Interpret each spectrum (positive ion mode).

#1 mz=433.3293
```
	95.0856 = 5 C7H11+
	107.0856 = 6 C8H11+
	109.1011 = 5 C8H13+
	121.1014 = 5 C9H13+
	145.1016 = 10 C11H13+
	147.1168 = 12 C11H15+
	159.1167 = 5 C12H15+
	161.1326 = 5 C12H17+
	173.1333 = 5 C13H17+
	189.1649 = 4
	199.1478 = 11 C15H19+
	213.1640 = 5 C16H21+
	215.1795 = 6 C16H23+
	227.1787 = 14 C17H23+
	241.1954 = 13 C18H25+
	255.2102 = 49 C19H27+
	273.2210 = 100 C19H29O+
	303.2311 = 4 C20H31O2+
	355.2611 = 4
	379.2989 = 4 C27H39O+ loss of 3 H2O
	397.3099 = 95 C27H41O2+ loss of 2 H2O
	415.3217 = 20 C27H43O3+ loss of H2O
```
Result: Composition C27H45O4+; not identified further. Class: Steroids and steroid derivatives. It comes off at 7.4 min.

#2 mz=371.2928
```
	81.0698 = 26 C6H9+
	95.0855 = 50 C7H11+
	99.0440 = 19 C5H7O2+
	101.0599 = 23 C5H9O2+
	107.0856 = 24 C8H11+
	109.1012 = 31 C8H13+
	121.1010 = 35 C9H13+
	133.1010 = 21 C10H13+
	135.1169 = 24 C10H15+
	147.1168 = 19 C11H15+
	149.1324 = 23 C11H17+
	161.1328 = 23 C12H17+
	163.1479 = 25 C12H19+
	175.1483 = 33 C13H19+
	189.1634 = 23 C14H21+
	193.1224 = 26 C12H17O2+
	215.1785 = 23 C16H23+
	234.0390 = 22
	275.2006 = 20 C18H27O2+ loss of C7H12
	289.2158 = 100 C19H29O2+ loss of C6H10
	301.2154 = 82 C20H29O2+ loss of C5H10
	371.2961 = 52 precursor
```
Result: Ion C25H39O2+, likely [M+H-2H2O]+ of C25H42O4; structure open. Class: Steroids and steroid derivatives. It comes off at 7.4 min.
Candidates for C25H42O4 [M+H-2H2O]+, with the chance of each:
  CC(CCC(=O)O)C1CCC2C3C(O)C(C)C4CC(O)CCC4(C)C3CCC12C: 6%
  CC(CCC(=O)O)C1CCC2C3C(O)CC4CC(O)CC(C)C4(C)C3CCC12C: 4%
  none of these: 90%

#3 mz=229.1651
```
	97.9838 = 5
	113.9639 = 6
	115.0867 = 100 C5H11N2O+
	116.9517 = 10
	117.9596 = 8
	119.9751 = 8
	145.9546 = 9
	163.9649 = 29
	164.9662 = 11
	164.9846 = 38
	165.9628 = 8
	187.9997 = 7
```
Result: Composition C10H21N4O2+; not identified further. It comes off at 7.4 min.

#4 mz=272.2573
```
	53.0070 = 4
	57.0702 = 19 C4H9+
	62.0604 = 46 C2H8NO+
	68.0255 = 4
	69.0700 = 5 C5H9+
	71.0856 = 20 C5H11+
	72.0444 = 26 C3H6NO+
	85.1012 = 10 C6H13+
	86.0601 = 5 C4H8NO+
	90.0552 = 43 C3H8NO2+
	104.0704 = 7 C4H10NO2+
	109.1015 = 4 C8H13+
	113.0712 = 43
	117.9597 = 5
	155.9748 = 6
	188.0247 = 9
	212.2370 = 6 C14H30N+ loss of C2H4O2
	230.2481 = 10 C14H32NO+ loss of C2H2O
	232.0139 = 8
	244.2629 = 73 C15H34NO+ loss of CO
	254.2480 = 67 C16H32NO+ loss of H2O
	272.2585 = 100 precursor
```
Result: Lipid: NAE 14:0 (C16H33NO2, [M+H]+). It comes off at 7.5 min.

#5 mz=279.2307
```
	57.0703 = 31 C4H9+
	67.0543 = 52 C5H7+
	69.0701 = 22 C5H9+
	71.0856 = 45 C5H11+
	81.0699 = 82 C6H9+
	85.1013 = 7 C6H13+
	90.9767 = 8
	93.0699 = 17 C7H9+
	95.0854 = 100 C7H11+
	99.0804 = 45 C6H11O+
	109.1011 = 64 C8H13+
	113.0959 = 7 C7H13O+
	121.1009 = 18 C9H13+
	123.1167 = 22 C9H15+
	135.1168 = 18 C10H15+
	147.1166 = 42 C11H15+
	149.0233 = 82
	161.1325 = 8 C12H17+
	165.1273 = 22 C11H17O+
	243.2114 = 7 C18H27+ loss of 2 H2O
	261.2221 = 8 C18H29O+ loss of H2O
	279.2317 = 26 precursor
```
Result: Composition C18H31O2+; not identified further. It comes off at 7.5 min.

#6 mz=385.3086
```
	95.0855 = 22 C7H11+
	107.0856 = 17 C8H11+
	109.1013 = 29 C8H13+
	113.0961 = 37 C7H13O+
	133.1014 = 14 C10H13+
	135.1168 = 19 C10H15+
	147.1168 = 22 C11H15+
	149.1325 = 15 C11H17+
	159.1170 = 17 C12H15+
	161.1327 = 22 C12H17+
	175.1481 = 17 C13H19+
	185.1326 = 14 C14H17+
	187.1482 = 25 C14H19+
	189.1640 = 22 C14H21+
	201.1637 = 26 C15H21+
	213.1637 = 31 C16H21+
	241.1949 = 18 C18H25+
	253.1950 = 20 C19H25+
	295.2424 = 15 C22H31+ loss of C4H10O2
	349.2890 = 100 C26H37+ loss of 2 H2O
	367.2995 = 85 C26H39O+ loss of H2O
	385.3078 = 34 precursor
```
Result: Composition C26H41O2+; not identified further. Class: Steroids and steroid derivatives. It comes off at 7.5 min.

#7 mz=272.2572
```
	57.0702 = 18 C4H9+
	62.0602 = 28 C2H8NO+
	71.0855 = 22 C5H11+
	72.0444 = 26 C3H6NO+
	85.1012 = 16 C6H13+
	90.0550 = 29 C3H8NO2+
	113.0709 = 19
	184.8898 = 3
	188.0250 = 3
	214.0021 = 4
	230.2474 = 12 C14H32NO+ loss of C2H2O
	244.2632 = 100 C15H34NO+ loss of CO
	254.2473 = 58 C16H32NO+ loss of H2O
	272.2584 = 68 precursor
```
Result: Ion C16H34NO2+, likely [M+H]+ of C16H33NO2; structure open. It comes off at 7.6 min.

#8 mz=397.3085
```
	81.0699 = 53 C6H9+
	95.0857 = 65 C7H11+
	107.0854 = 51 C8H11+
	109.1011 = 56 C8H13+
	115.9639 = 78
	121.1012 = 58 C9H13+
	133.1012 = 36 C10H13+
	135.1169 = 60 C10H15+
	147.1163 = 65 C11H15+
	149.1324 = 47 C11H17+
	159.1166 = 42 C12H15+
	161.1324 = 85 C12H17+
	173.1328 = 32 C13H17+
	175.1487 = 44 C13H19+
	189.1637 = 41 C14H21+
	201.1630 = 52 C15H21+
	203.1799 = 53 C15H23+
	215.1794 = 70 C16H23+
	257.2254 = 38 C19H29+
	283.2423 = 47 C21H31+
	357.1458 = 60
	397.3094 = 100 precursor
```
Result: Composition C27H41O2+; not identified further. Class: Steroids and steroid derivatives. It comes off at 7.6 min.

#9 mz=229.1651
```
	66.0543 = 4
	115.0867 = 100 C5H11N2O+
	116.9518 = 12
	118.9674 = 7
	163.9649 = 12
	164.9846 = 37
	165.9630 = 9
	188.0011 = 8
```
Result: Composition C10H21N4O2+; not identified further. It comes off at 7.6 min.

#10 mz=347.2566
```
	81.0700 = 19 C6H9+
	95.0855 = 41 C7H11+
	107.0853 = 18 C8H11+
	109.1013 = 29 C8H13+
	119.0854 = 23 C9H11+
	121.1011 = 23 C9H13+
	133.1012 = 30 C10H13+
	137.0961 = 40 C9H13O+
	145.1011 = 34 C11H13+
	147.1169 = 21 C11H15+
	149.1325 = 23 C11H17+
	151.1121 = 18 C10H15O+
	159.1170 = 30 C12H15+
	165.1272 = 24
	173.1324 = 35 C13H17+
	187.1480 = 34 C14H19+
	191.1432 = 18 C13H19O+
	293.2261 = 16 C22H29+ loss of 3 H2O
	301.2522 = 23 C21H33O+ loss of CH2O2
	311.2365 = 63 C22H31O+ loss of 2 H2O
	329.2469 = 100 C22H33O2+ loss of H2O
	347.2575 = 74 precursor
```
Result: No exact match. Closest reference: FA 18:2;O3 ([M+H-2H2O]+ 293.2111), shifted by +54.0470 (+C4H6). That gives C22H35O3+. The formula is firmer than the structure. It comes off at 7.6 min.

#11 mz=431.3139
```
	113.0595 = 9 C6H9O2+
	121.1012 = 9 C9H13+
	147.1164 = 4
	157.1014 = 11 C12H13+
	158.9640 = 3
	159.1168 = 4 C12H15+
	253.1950 = 54 C19H25+
	255.2099 = 9 C19H27+
	271.1759 = 4
	271.2055 = 100 C19H27O+
	273.2205 = 9 C19H29O+
	311.2938 = 8 C20H39O2+
	355.2627 = 8 C24H35O2+ loss of C3H8O2
	413.3036 = 12 C27H41O3+ loss of H2O
```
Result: Composition C27H43O4+; not identified further. Class: Steroids and steroid derivatives. It comes off at 7.6 min.

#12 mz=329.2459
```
	81.0701 = 18 C6H9+
	93.0697 = 10 C7H9+
	95.0857 = 34 C7H11+
	98.9843 = 9
	107.0857 = 10 C8H11+
	109.1011 = 20 C8H13+
	113.0710 = 7
	119.0856 = 26 C9H11+
	133.1012 = 25 C10H13+
	137.0958 = 10 C9H13O+
	145.1011 = 75 C11H13+
	147.1169 = 10 C11H15+
	149.1328 = 10 C11H17+
	159.1168 = 53 C12H15+
	161.1325 = 7 C12H17+
	173.1326 = 52 C13H17+
	175.1481 = 7 C13H19+
	185.1329 = 9 C14H17+
	187.1486 = 46 C14H19+
	201.1631 = 12 C15H21+
	311.2366 = 10 C22H31O+ loss of H2O
	329.2491 = 100 precursor
```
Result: Composition C22H33O2+; not identified further. It comes off at 7.7 min.

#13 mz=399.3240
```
	81.0699 = 43 C6H9+
	95.0855 = 58 C7H11+
	107.0854 = 31 C8H11+
	109.1012 = 42 C8H13+
	121.1011 = 38 C9H13+
	123.1167 = 25 C9H15+
	133.1011 = 28 C10H13+
	135.1167 = 47 C10H15+
	147.1167 = 45 C11H15+
	149.1324 = 46 C11H17+
	161.1324 = 52 C12H17+
	163.1481 = 33 C12H19+
	175.1480 = 44 C13H19+
	189.1637 = 46 C14H21+
	201.1635 = 34 C15H21+
	203.1794 = 38 C15H23+
	215.1793 = 65 C16H23+
	243.2103 = 32 C18H27+
	257.2260 = 34 C19H29+
	289.2156 = 26 C19H29O2+
	317.2474 = 28 C21H33O2+ loss of C6H10
	399.3254 = 100 precursor
```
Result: Level 3: related to the [M+H-2H2O]+ ion of ChenoDeoxyCholic acid, CC(CCC(=O)O)C1CCC2C3C(O)CC4CC(O)CCC4(C)C3CCC12C, with +C3H6 (+42.0470 Da). Ion formula C27H43O2+. It comes off at 7.7 min.

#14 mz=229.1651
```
	115.0867 = 100 C5H11N2O+
	116.9519 = 10
	119.9752 = 5
	122.1232 = 6
	163.9648 = 13
	164.9840 = 12
	165.9631 = 9
```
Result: Composition C10H21N4O2+; not identified further. It comes off at 7.7 min.

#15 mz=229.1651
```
	52.9893 = 4
	115.0867 = 100 C5H11N2O+
	116.9517 = 14
	116.9734 = 7
	134.9630 = 6
	163.9652 = 25
	164.9848 = 31
	165.9629 = 7
```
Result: Composition C10H21N4O2+; not identified further. It comes off at 7.8 min.

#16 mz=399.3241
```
	81.0699 = 47 C6H9+
	95.0855 = 68 C7H11+
	97.1012 = 28 C7H13+
	107.0854 = 30 C8H11+
	109.1012 = 43 C8H13+
	121.1012 = 42 C9H13+
	133.1009 = 24 C10H13+
	135.1168 = 56 C10H15+
	147.1166 = 44 C11H15+
	149.1324 = 39 C11H17+
	161.1326 = 58 C12H17+
	163.1486 = 27 C12H19+
	175.1479 = 43 C13H19+
	189.1641 = 37 C14H21+
	201.1636 = 36 C15H21+
	203.1792 = 29 C15H23+
	215.1794 = 73 C16H23+
	229.1953 = 23 C17H25+
	243.2106 = 25 C18H27+
	257.2265 = 28 C19H29+
	357.1460 = 37
	399.3254 = 100 precursor
```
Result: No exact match. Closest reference: ChenoDeoxyCholic acid, CC(CCC(=O)O)C1CCC2C3C(O)CC4CC(O)CCC4(C)C3CCC12C ([M+H-2H2O]+ 357.2788), shifted by +42.0470 (+C3H6). That gives C27H43O2+. It comes off at 7.8 min.

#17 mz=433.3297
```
	161.1326 = 12 C12H17+
	255.2110 = 24 C19H27+
	273.2209 = 100 C19H29O+
	415.3205 = 11 C27H43O3+ loss of H2O
```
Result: Composition C27H45O4+; not identified further. It comes off at 7.9 min.

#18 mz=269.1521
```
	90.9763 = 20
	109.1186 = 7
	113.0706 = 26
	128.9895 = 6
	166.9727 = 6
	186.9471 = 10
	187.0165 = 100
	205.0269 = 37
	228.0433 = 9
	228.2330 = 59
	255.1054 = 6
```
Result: No confident match or formula. It comes off at 7.9 min.

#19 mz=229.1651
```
	83.0510 = 4
	115.0866 = 100 C5H11N2O+
	116.9516 = 8
	119.9751 = 6
	145.9542 = 5
	163.9650 = 19
	164.9843 = 19
```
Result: Composition C10H21N4O2+; not identified further. It comes off at 8.0 min.

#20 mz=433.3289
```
	85.0649 = 3
	113.0596 = 3
	147.1169 = 5 C11H15+
	255.2105 = 35 C19H27+
	273.2210 = 100 C19H29O+
	357.2780 = 7 C24H37O2+ loss of C3H8O2
	415.3208 = 17 C27H43O3+ loss of H2O
```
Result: Composition C27H45O4+; not identified further. It comes off at 8.0 min.

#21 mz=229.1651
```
	115.0865 = 100 C5H11N2O+
	116.9516 = 11
	123.0684 = 6
	153.1797 = 7
	163.9648 = 11
	164.9655 = 7
	164.9842 = 34
	165.9620 = 12
	180.0547 = 6
```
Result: Composition C10H21N4O2+; not identified further. It comes off at 8.0 min.

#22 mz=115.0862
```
	56.0498 = 3 C3H6N+ loss of C2H5NO
	58.0654 = 22 C3H8N+ loss of C2H3NO
	87.0916 = 14 C4H11N2+ loss of CO
	115.0865 = 100 precursor
```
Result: Composition C5H11N2O+; not identified further. May be an in-source fragment. It comes off at 8.1 min.

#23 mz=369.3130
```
	81.0699 = 15 C6H9+
	95.0856 = 18 C7H11+
	109.1012 = 24 C8H13+
	113.0959 = 34 C7H13O+
	121.1010 = 17 C9H13+
	133.1008 = 15 C10H13+
	135.1169 = 22 C10H15+
	147.1170 = 22 C11H15+
	149.1323 = 19 C11H17+
	161.1326 = 23 C12H17+
	163.1478 = 14 C12H19+
	175.1481 = 19 C13H19+
	187.1481 = 28 C14H19+
	189.1638 = 28 C14H21+
	201.1636 = 29 C15H21+
	215.1790 = 46 C16H23+
	229.1951 = 17 C17H25+
	241.1945 = 22 C18H25+
	297.2579 = 28 C22H33+ loss of C4H8O
	327.0779 = 28
	351.3039 = 100 C26H39+ loss of H2O
	369.3158 = 47 precursor
```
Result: Composition C26H41O+; not identified further. Class: Steroids and steroid derivatives. It comes off at 8.1 min.

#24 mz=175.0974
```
	83.0602 = 9 C4H7N2+ loss of C5H4N2
	93.0448 = 9 C5H5N2+ loss of C4H6N2
	98.9781 = 4
	111.0549 = 10
	132.0809 = 29
	133.0636 = 6 C7H7N3+•
	134.0610 = 10
	134.0715 = 48 C7H8N3+ loss of C2H3N
	135.0029 = 7
	135.0791 = 36 C7H9N3+•
	148.0874 = 9 C8H10N3+ loss of HCN
	151.9408 = 10
	152.0710 = 21
	159.1037 = 5
	175.0982 = 100 precursor
```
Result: Composition C9H11N4+; not identified further. It comes off at 8.2 min.

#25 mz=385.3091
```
	81.0697 = 54 C6H9+
	95.0853 = 67 C7H11+
	107.0851 = 68 C8H11+
	109.1009 = 67 C8H13+
	119.0852 = 26 C9H11+
	121.1010 = 27 C9H13+
	135.1170 = 80 C10H15+
	147.1162 = 61 C11H15+
	149.1320 = 68 C11H17+
	161.1328 = 91 C12H17+
	175.1474 = 52 C13H19+
	187.1475 = 48 C14H19+
	189.1632 = 23 C14H21+
	201.1627 = 47 C15H21+
	203.1428 = 23 C14H19O+
	211.1482 = 23 C16H19+
	215.1792 = 100 C16H23+
	229.1946 = 43 C17H25+
	243.2099 = 24 C18H27+
	275.1991 = 28
	321.2556 = 58
	339.2677 = 44 C24H35O+ loss of C2H6O
```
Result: Composition C26H41O2+; not identified further. Class: Steroids and steroid derivatives. It comes off at 8.3 min.

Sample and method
Species: Panthera leo
Mass spectrometer: Q Exactive
Method: LC-MS/MS, Q Exactive, DDA
Extract: 50% methanol
Material: feces
Dataset: LC-MS/MS metabolomes of fecal samples from zoo mammals
